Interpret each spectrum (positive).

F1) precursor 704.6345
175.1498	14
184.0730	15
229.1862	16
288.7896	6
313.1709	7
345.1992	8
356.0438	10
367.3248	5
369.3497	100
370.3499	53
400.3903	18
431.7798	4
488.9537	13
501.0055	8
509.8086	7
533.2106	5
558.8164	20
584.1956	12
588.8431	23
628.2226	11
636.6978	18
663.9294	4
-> Fragments are those of a cholesteryl ester. Mass fits CE 21:4, C48H78O2, as [M+NH4]+.

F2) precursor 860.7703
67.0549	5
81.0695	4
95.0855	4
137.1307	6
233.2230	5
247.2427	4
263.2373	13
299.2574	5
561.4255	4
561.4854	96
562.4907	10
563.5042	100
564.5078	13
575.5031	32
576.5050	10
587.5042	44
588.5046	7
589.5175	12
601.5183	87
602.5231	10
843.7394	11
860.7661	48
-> Lipid: TG 51:3 (C54H98O6, [M+NH4]+). Only the total of carbons and double bonds is known.
Peak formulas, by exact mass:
860.7661 C54H102NO6+ (precursor)
601.5183 C39H69O4+
589.5175 C38H69O4+
587.5042 C38H67O4+
575.5031 C37H67O4+
563.5042 C36H67O4+
561.4854 C36H65O4+
299.2574 C18H35O3+
263.2373 C18H31O+
81.0695 C6H9+
67.0549 C5H7+

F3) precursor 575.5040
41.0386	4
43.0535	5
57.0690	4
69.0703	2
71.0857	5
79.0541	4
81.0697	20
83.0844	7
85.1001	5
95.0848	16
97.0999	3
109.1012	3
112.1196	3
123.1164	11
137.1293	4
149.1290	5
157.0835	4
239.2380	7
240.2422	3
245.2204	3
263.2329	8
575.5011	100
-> The ion is C37H67O4+. Estimated probability 0.94.
Peak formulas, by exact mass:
575.5011 C37H67O4+ (precursor)
123.1164 C9H15+
109.1012 C8H13+
95.0848 C7H11+
85.1001 C6H13+
81.0697 C6H9+
79.0541 C6H7+
71.0857 C5H11+
69.0703 C5H9+
57.0690 C4H9+
43.0535 C3H7+
41.0386 C3H5+

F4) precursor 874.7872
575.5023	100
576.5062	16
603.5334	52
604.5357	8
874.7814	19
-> [M+NH4]+ of TG 52:3, C55H100O6 (rule-based lipid annotation).
Peak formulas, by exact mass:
874.7814 C55H104NO6+ (precursor)
603.5334 C39H71O4+
575.5023 C37H67O4+

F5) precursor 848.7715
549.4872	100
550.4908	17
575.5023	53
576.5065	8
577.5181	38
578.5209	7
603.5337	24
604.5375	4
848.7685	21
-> [M+NH4]+ of TG 50:2, C53H98O6 (rule-based lipid annotation).
Peak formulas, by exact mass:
848.7685 C53H102NO6+ (precursor)
603.5337 C39H71O4+
577.5181 C37H69O4+
575.5023 C37H67O4+
549.4872 C35H65O4+

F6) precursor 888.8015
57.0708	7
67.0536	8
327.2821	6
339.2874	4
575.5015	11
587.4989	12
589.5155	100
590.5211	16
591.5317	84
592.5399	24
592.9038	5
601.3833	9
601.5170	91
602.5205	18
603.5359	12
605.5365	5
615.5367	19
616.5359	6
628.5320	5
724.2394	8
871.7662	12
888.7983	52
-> [M+NH4]+ of TG 53:3, C56H102O6 (rule-based lipid annotation).
Peak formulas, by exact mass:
888.7983 C56H106NO6+ (precursor)
603.5359 C39H71O4+
601.5170 C39H69O4+
575.5015 C37H67O4+
67.0536 C5H7+
57.0708 C4H9+

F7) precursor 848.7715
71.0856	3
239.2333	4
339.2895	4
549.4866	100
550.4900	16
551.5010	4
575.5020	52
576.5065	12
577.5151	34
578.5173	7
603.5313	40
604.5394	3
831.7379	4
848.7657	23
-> Lipid: TG 50:2 (C53H98O6, [M+NH4]+). Only the total of carbons and double bonds is known.
Peak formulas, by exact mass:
848.7657 C53H102NO6+ (precursor)
575.5020 C37H67O4+
549.4866 C35H65O4+
339.2895 C21H39O3+

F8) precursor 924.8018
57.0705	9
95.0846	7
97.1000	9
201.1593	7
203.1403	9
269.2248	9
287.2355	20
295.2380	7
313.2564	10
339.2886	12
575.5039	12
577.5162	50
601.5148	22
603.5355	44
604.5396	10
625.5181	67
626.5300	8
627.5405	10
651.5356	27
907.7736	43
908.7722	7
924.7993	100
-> [M+NH4]+ of TG 56:6, C59H102O6 (rule-based lipid annotation).
Peak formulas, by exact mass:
924.7993 C59H106NO6+ (precursor)
908.7722 C58H102NO6+
907.7736 C59H103O6+
651.5356 C43H71O4+
625.5181 C41H69O4+
603.5355 C39H71O4+
575.5039 C37H67O4+
339.2886 C21H39O3+
95.0846 C7H11+
57.0705 C4H9+

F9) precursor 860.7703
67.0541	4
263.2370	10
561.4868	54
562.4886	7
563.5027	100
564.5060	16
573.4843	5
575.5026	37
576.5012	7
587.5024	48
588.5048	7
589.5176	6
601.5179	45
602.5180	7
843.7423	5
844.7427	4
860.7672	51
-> Level 3: TG 51:3 | C54H98O6 | [M+NH4]+.
Peak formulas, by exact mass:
860.7672 C54H102NO6+ (precursor)
843.7423 C54H99O6+
601.5179 C39H69O4+
589.5176 C38H69O4+
587.5024 C38H67O4+
575.5026 C37H67O4+
563.5027 C36H67O4+
561.4868 C36H65O4+
263.2370 C18H31O+

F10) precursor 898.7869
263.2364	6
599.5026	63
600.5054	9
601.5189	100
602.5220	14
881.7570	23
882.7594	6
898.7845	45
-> Lipid: TG 54:5 (C57H100O6, [M+NH4]+).
Peak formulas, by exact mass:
898.7845 C57H104NO6+ (precursor)
881.7570 C57H101O6+
601.5189 C39H69O4+
599.5026 C39H67O4+
263.2364 C18H31O+

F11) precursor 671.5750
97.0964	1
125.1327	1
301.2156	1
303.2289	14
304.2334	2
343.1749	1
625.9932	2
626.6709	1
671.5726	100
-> No confident match or formula.

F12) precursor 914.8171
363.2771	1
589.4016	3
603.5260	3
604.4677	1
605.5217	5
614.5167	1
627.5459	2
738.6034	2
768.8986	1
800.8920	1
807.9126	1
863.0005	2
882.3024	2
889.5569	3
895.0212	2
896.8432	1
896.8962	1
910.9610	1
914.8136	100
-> No annotation.

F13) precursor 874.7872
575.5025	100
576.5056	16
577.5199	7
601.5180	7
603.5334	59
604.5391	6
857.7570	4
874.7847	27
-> [M+NH4]+ of TG 52:3, C55H100O6 (rule-based lipid annotation).
Peak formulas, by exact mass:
874.7847 C55H104NO6+ (precursor)
603.5334 C39H71O4+
601.5180 C39H69O4+
577.5199 C37H69O4+
575.5025 C37H67O4+

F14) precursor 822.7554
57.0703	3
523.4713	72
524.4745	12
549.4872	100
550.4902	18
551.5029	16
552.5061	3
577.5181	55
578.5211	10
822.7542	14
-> triacylglycerol; TG 48:1; C51H96O6; [M+NH4]+.
Peak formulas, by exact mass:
822.7542 C51H100NO6+ (precursor)
577.5181 C37H69O4+
551.5029 C35H67O4+
549.4872 C35H65O4+
523.4713 C33H63O4+

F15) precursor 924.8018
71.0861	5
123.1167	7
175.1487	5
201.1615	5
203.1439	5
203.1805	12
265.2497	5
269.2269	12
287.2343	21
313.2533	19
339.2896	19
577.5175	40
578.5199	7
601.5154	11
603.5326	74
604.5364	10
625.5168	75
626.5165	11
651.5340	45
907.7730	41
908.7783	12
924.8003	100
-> [M+NH4]+ of TG 56:6, C59H102O6 (rule-based lipid annotation).
Peak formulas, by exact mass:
924.8003 C59H106NO6+ (precursor)
907.7730 C59H103O6+
651.5340 C43H71O4+
625.5168 C41H69O4+
603.5326 C39H71O4+
577.5175 C37H69O4+
339.2896 C21H39O3+
313.2533 C22H33O+
269.2269 C20H29+
175.1487 C13H19+
123.1167 C9H15+
71.0861 C5H11+

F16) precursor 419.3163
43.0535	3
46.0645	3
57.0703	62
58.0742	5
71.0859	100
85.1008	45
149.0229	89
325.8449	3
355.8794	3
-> Formula C26H42O4 ([M+H]+), rings plus double bonds: 6. No structure assigned.
Peak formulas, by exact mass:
149.0229 C8H5O3+
85.1008 C6H13+
71.0859 C5H11+
57.0703 C4H9+

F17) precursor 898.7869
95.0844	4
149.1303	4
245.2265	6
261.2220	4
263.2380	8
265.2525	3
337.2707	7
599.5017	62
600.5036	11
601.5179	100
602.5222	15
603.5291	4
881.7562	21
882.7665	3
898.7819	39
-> Level 3: TG 54:5 | C57H100O6 | [M+NH4]+.
Peak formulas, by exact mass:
898.7819 C57H104NO6+ (precursor)
881.7562 C57H101O6+
601.5179 C39H69O4+
599.5017 C39H67O4+
245.2265 C18H29+

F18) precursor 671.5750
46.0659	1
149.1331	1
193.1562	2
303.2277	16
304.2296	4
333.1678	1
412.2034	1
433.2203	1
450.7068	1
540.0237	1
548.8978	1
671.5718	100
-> Unassigned.

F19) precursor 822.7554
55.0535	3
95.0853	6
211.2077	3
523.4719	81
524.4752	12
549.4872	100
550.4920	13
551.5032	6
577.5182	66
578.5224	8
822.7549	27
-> Level 3: TG 48:1 | C51H96O6 | [M+NH4]+.
Peak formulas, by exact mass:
822.7549 C51H100NO6+ (precursor)
577.5182 C37H69O4+
551.5032 C35H67O4+
549.4872 C35H65O4+
523.4719 C33H63O4+
95.0853 C7H11+

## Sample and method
Species: Homo sapiens
MS platform: 6545 Q-TOF LC/MS
Dose: 25 uL injection
Data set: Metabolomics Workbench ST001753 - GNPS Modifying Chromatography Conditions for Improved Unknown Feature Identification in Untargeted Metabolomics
Keywords: GNPS
Repository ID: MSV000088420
